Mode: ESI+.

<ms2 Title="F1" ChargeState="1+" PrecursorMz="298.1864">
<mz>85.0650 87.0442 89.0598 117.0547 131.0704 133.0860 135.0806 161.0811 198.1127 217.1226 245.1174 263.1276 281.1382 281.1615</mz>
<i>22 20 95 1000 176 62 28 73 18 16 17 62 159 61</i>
<assignment>"" "" "C4H9O2+" "C5H9O3+" "C6H11O3+" "" "" "C7H13O4+" "" "" "" "" "" ""</assignment>
</ms2>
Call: C12H28NO7+; most likely C12H24O7 as [M+NH4]+. No structure assigned. (p = 0.99). Eluted at 3.9 min.
Ranked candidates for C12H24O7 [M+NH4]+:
- COCCOCCOCCOCCOCC(=O)OC, p=0.14
- COC(=O)CCOCCOCCOCCOCCO, p=0.04
- not listed, p=0.82

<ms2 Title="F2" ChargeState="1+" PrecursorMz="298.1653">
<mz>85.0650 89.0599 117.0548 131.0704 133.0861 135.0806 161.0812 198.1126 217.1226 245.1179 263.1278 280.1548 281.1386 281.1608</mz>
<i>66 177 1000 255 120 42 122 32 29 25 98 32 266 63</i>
<assignment>"C5H9O+" "C4H9O2+" "C5H9O3+" "C6H11O3+" "" "C9H11O+" "C7H13O4+" "" "" "" "C15H19O4+" "" "C15H21O5+" ""</assignment>
</ms2>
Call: The ion is C15H24NO5+. (p = 1.00). Eluted at 3.9 min.

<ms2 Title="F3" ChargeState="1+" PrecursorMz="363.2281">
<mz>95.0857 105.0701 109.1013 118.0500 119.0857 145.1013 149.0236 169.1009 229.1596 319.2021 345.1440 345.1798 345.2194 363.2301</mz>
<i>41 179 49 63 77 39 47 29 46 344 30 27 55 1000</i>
<assignment>"C7H11+" "C8H9+" "C8H13+" "C4H8NO3+" "C9H11+" "" "C8H5O3+" "C13H13+" "C16H21O+" "C18H27N2O3+" "" "" "" "precursor"</assignment>
</ms2>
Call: The ion is C20H31N2O4+. (p = 0.92). Eluted at 3.9 min.

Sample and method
Source given for the study: Ocean Environmental Samples
Instrument: Q Exactive
Method: Q Exactive
Title: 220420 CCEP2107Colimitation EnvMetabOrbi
Tags: Ocean
Accession: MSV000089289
